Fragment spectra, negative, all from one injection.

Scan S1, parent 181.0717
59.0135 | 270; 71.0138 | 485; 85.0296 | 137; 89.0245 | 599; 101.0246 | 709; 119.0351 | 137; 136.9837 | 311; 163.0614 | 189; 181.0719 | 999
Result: Tentative: Mannitol (C6H14O6, [M-H]-), OCC(O)C(O)C(O)C(O)CO, or a close isomer.
Peak assignments: 59.0135 = C2H3O2- | 71.0138 = C3H3O2- | 85.0296 = C4H5O2- loss of C2H8O4 | 89.0245 = C3H5O3- loss of C3H8O3 | 101.0246 = C4H5O3- loss of C2H8O3 | 119.0351 = C4H7O4- loss of C2H6O2 | 163.0614 = C6H11O5- loss of H2O | 181.0719 = C6H13O6- (precursor)

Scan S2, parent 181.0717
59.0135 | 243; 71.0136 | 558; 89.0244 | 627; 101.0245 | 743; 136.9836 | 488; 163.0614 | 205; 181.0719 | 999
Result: [M-H]- of C6H14O6. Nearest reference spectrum Mannitol, OCC(O)C(O)C(O)C(O)CO; the fit is partial, so an isomer is as likely. (Organic oxygen compounds > Organooxygen compounds).
Peak assignments: 59.0135 = C2H3O2- | 71.0136 = C3H3O2- | 89.0244 = C3H5O3- loss of C3H8O3 | 101.0245 = C4H5O3- loss of C2H8O3 | 163.0614 = C6H11O5- loss of H2O | 181.0719 = C6H13O6- (precursor)

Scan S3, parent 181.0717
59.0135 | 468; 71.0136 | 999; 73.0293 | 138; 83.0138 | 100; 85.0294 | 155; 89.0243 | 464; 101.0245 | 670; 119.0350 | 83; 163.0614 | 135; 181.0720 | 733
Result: Formula C6H14O6, ion [M-H]-. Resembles Mannitol (OCC(O)C(O)C(O)C(O)CO) but not peak for peak; possibly an isomer. (Organooxygen compounds).
Peak assignments: 59.0135 = C2H3O2- | 71.0136 = C3H3O2- | 73.0293 = C3H5O2- | 83.0138 = C4H3O2- loss of C2H10O4 | 85.0294 = C4H5O2- loss of C2H8O4 | 89.0243 = C3H5O3- loss of C3H8O3 | 101.0245 = C4H5O3- loss of C2H8O3 | 119.0350 = C4H7O4- loss of C2H6O2 | 163.0614 = C6H11O5- loss of H2O | 181.0720 = C6H13O6- (precursor)

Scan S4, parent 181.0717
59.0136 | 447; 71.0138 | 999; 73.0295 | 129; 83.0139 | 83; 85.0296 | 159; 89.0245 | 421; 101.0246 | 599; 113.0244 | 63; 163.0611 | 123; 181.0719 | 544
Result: Level 3: C6H14O6 | [M-H]- | Mannitol or isomer | OCC(O)C(O)C(O)C(O)CO. Belongs to Organic oxygen compounds / Organooxygen compounds.
Peak assignments: 59.0136 = C2H3O2- | 71.0138 = C3H3O2- | 73.0295 = C3H5O2- | 83.0139 = C4H3O2- loss of C2H10O4 | 85.0296 = C4H5O2- loss of C2H8O4 | 89.0245 = C3H5O3- loss of C3H8O3 | 101.0246 = C4H5O3- loss of C2H8O3 | 113.0244 = C5H5O3- loss of CH8O3 | 163.0611 = C6H11O5- loss of H2O | 181.0719 = C6H13O6- (precursor)

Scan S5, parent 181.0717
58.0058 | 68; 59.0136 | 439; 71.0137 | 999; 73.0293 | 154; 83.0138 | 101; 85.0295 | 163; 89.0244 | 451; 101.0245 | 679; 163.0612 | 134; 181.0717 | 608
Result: Level 3: C6H14O6 | [M-H]- | Mannitol or isomer | OCC(O)C(O)C(O)C(O)CO. (Organooxygen compounds).
Peak assignments: 59.0136 = C2H3O2- | 71.0137 = C3H3O2- | 73.0293 = C3H5O2- | 85.0295 = C4H5O2- loss of C2H8O4 | 89.0244 = C3H5O3- loss of C3H8O3 | 101.0245 = C4H5O3- loss of C2H8O3 | 163.0612 = C6H11O5- loss of H2O | 181.0717 = C6H13O6- (precursor)

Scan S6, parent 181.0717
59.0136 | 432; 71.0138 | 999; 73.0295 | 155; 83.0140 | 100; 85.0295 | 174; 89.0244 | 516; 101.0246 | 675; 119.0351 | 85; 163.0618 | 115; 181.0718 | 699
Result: Formula C6H14O6, ion [M-H]-. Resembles Mannitol (OCC(O)C(O)C(O)C(O)CO) but not peak for peak; possibly an isomer.
Peak assignments: 59.0136 = C2H3O2- | 71.0138 = C3H3O2- | 73.0295 = C3H5O2- | 85.0295 = C4H5O2- loss of C2H8O4 | 89.0244 = C3H5O3- loss of C3H8O3 | 101.0246 = C4H5O3- loss of C2H8O3 | 119.0351 = C4H7O4- loss of C2H6O2 | 163.0618 = C6H11O5- loss of H2O | 181.0718 = C6H13O6- (precursor)

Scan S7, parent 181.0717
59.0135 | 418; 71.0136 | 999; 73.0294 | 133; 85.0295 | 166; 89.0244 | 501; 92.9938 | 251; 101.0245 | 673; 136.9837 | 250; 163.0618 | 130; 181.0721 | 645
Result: Tentative: Mannitol (C6H14O6, [M-H]-), OCC(O)C(O)C(O)C(O)CO, or a close isomer. (Organic oxygen compounds / Organooxygen compounds).
Peak assignments: 59.0135 = C2H3O2- | 71.0136 = C3H3O2- | 73.0294 = C3H5O2- | 85.0295 = C4H5O2- loss of C2H8O4 | 89.0244 = C3H5O3- loss of C3H8O3 | 101.0245 = C4H5O3- loss of C2H8O3 | 163.0618 = C6H11O5- loss of H2O | 181.0721 = C6H13O6- (precursor)

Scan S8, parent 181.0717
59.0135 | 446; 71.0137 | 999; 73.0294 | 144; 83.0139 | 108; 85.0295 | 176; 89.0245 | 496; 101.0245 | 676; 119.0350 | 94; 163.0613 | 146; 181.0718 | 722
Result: Tentative: Mannitol (C6H14O6, [M-H]-), OCC(O)C(O)C(O)C(O)CO, or a close isomer. Class: Organic oxygen compounds > Organooxygen compounds.
Peak assignments: 59.0135 = C2H3O2- | 71.0137 = C3H3O2- | 73.0294 = C3H5O2- | 83.0139 = C4H3O2- loss of C2H10O4 | 85.0295 = C4H5O2- loss of C2H8O4 | 89.0245 = C3H5O3- loss of C3H8O3 | 101.0245 = C4H5O3- loss of C2H8O3 | 119.0350 = C4H7O4- loss of C2H6O2 | 163.0613 = C6H11O5- loss of H2O | 181.0718 = C6H13O6- (precursor)

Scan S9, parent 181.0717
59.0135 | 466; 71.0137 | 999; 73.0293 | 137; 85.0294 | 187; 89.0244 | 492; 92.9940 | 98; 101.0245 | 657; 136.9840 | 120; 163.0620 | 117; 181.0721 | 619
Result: Formula C6H14O6, ion [M-H]-. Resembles Mannitol (OCC(O)C(O)C(O)C(O)CO) but not peak for peak; possibly an isomer.
Peak assignments: 59.0135 = C2H3O2- | 71.0137 = C3H3O2- | 73.0293 = C3H5O2- | 85.0294 = C4H5O2- loss of C2H8O4 | 89.0244 = C3H5O3- loss of C3H8O3 | 101.0245 = C4H5O3- loss of C2H8O3 | 163.0620 = C6H11O5- loss of H2O | 181.0721 = C6H13O6- (precursor)

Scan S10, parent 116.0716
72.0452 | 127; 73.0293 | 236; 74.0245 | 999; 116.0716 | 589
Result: C5H10NO2-; most likely C5H11NO2 as [M-H]-. No structure assigned. (p = 0.93).
Peak assignments: 72.0452 = C3H6NO- loss of C2H4O | 73.0293 = C3H5O2- loss of C2H5N | 74.0245 = C2H4NO2- loss of C3H6 | 116.0716 = C5H10NO2- (precursor)

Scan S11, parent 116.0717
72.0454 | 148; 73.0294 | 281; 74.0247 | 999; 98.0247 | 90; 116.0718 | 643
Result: C5H10NO2-; most likely C5H11NO2 as [M-H]-. No structure assigned. Class: Carboxylic acids and derivatives. (p = 0.96).
Peak assignments: 72.0454 = C3H6NO- loss of C2H4O | 73.0294 = C3H5O2- loss of C2H5N | 74.0247 = C2H4NO2- loss of C3H6 | 116.0718 = C5H10NO2- (precursor)
Candidates for C5H11NO2 [M-H]-, with the chance of each: VALINE, CC(C)C(N)C(=O)O, p=0.18 | not listed, p=0.82

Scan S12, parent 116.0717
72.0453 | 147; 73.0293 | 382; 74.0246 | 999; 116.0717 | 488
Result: C5H10NO2-; most likely C5H11NO2 as [M-H]-. No structure assigned. Class: Carboxylic acids and derivatives. (p = 0.99).
Peak assignments: 72.0453 = C3H6NO- loss of C2H4O | 73.0293 = C3H5O2- loss of C2H5N | 74.0246 = C2H4NO2- loss of C3H6 | 116.0717 = C5H10NO2- (precursor)

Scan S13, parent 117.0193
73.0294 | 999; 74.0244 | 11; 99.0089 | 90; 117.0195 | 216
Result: Ion formula C4H5O4-; adduct and structure open. May be an in-source fragment. (p = 1.00).
Peak assignments: 73.0294 = C3H5O2- loss of CO2 | 99.0089 = C4H3O3- loss of H2O | 117.0195 = C4H5O4- (precursor)

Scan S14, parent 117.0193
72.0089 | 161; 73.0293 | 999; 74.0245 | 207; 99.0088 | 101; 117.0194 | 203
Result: Ion formula C4H5O4-; adduct and structure open. May be an in-source fragment. (p = 1.00).
Peak assignments: 73.0293 = C3H5O2- loss of CO2 | 99.0088 = C4H3O3- loss of H2O | 117.0194 = C4H5O4- (precursor)

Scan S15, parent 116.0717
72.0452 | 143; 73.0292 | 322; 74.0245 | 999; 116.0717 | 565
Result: C5H10NO2-; most likely C5H11NO2 as [M-H]-. No structure assigned. (p = 0.99).
Peak assignments: 72.0452 = C3H6NO- loss of C2H4O | 73.0292 = C3H5O2- loss of C2H5N | 74.0245 = C2H4NO2- loss of C3H6 | 116.0717 = C5H10NO2- (precursor)
Candidates for C5H11NO2 [M-H]-, with the chance of each: Amyl nitrite, CC(C)CCON=O, p=0.28 | not listed, p=0.72

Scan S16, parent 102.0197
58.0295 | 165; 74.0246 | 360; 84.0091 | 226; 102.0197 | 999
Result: C3H4NO3-; most likely C3H5NO3 as [M-H]-. No structure assigned. Class: Carboxylic acids and derivatives. (p = 0.99).
Peak assignments: 58.0295 = C2H4NO- loss of CO2 | 74.0246 = C2H4NO2- loss of CO | 84.0091 = C3H2NO2- loss of H2O | 102.0197 = C3H4NO3- (precursor)
Candidates for C3H5NO3 [M-H]-, with the chance of each: N-formylglycine, O=CNCC(=O)O, p=0.43 | N-formyl-2-hydroxyacetamide, O=CNC(=O)CO, p=0.07 | 2-hydroxy-1,3-oxazolidin-5-one, O=C1CNC(O)O1, p=0.05 | 3-amino-4-hydroxyoxetan-2-one, NC1C(=O)OC1O, p=0.03 | not listed, p=0.42

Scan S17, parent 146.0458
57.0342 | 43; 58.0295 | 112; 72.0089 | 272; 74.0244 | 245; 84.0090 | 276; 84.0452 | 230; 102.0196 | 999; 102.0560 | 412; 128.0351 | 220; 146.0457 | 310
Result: Ion formula C5H8NO4-; adduct and structure open. (p = 1.00).
Peak assignments: 57.0342 = C3H5O- loss of C2H3NO3 | 58.0295 = C2H4NO- loss of C3H4O3 | 72.0089 = C2H2NO2- loss of C3H6O2 | 74.0244 = C2H4NO2- loss of C3H4O2 | 84.0090 = C3H2NO2- loss of C2H6O2 | 84.0452 = C4H6NO- loss of CH2O3 | 102.0196 = C3H4NO3- loss of C2H4O | 102.0560 = C4H8NO2- loss of CO2 | 128.0351 = C5H6NO3- loss of H2O | 146.0457 = C5H8NO4- (precursor)

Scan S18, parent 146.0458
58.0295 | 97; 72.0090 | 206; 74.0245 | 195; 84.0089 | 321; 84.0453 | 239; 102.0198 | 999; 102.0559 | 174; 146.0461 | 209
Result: Ion formula C5H8NO4-; adduct and structure open. (p = 1.00).
Peak assignments: 58.0295 = C2H4NO- loss of C3H4O3 | 72.0090 = C2H2NO2- loss of C3H6O2 | 74.0245 = C2H4NO2- loss of C3H4O2 | 84.0089 = C3H2NO2- loss of C2H6O2 | 84.0453 = C4H6NO- loss of CH2O3 | 102.0198 = C3H4NO3- loss of C2H4O | 102.0559 = C4H8NO2- loss of CO2 | 146.0461 = C5H8NO4- (precursor)

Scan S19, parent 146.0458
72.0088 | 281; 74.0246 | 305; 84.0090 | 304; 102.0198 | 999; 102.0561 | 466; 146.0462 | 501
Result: Ion formula C5H8NO4-; adduct and structure open. (p = 1.00).
Peak assignments: 72.0088 = C2H2NO2- loss of C3H6O2 | 74.0246 = C2H4NO2- loss of C3H4O2 | 84.0090 = C3H2NO2- loss of C2H6O2 | 102.0198 = C3H4NO3- loss of C2H4O | 102.0561 = C4H8NO2- loss of CO2 | 146.0462 = C5H8NO4- (precursor)

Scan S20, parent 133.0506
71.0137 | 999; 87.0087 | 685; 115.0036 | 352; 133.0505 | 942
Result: Ion formula C5H9O4-; adduct and structure open. (p = 1.00).
Peak assignments: 71.0137 = C3H3O2- loss of C2H6O2 | 87.0087 = C3H3O3- loss of C2H6O | 133.0505 = C5H9O4- (precursor)
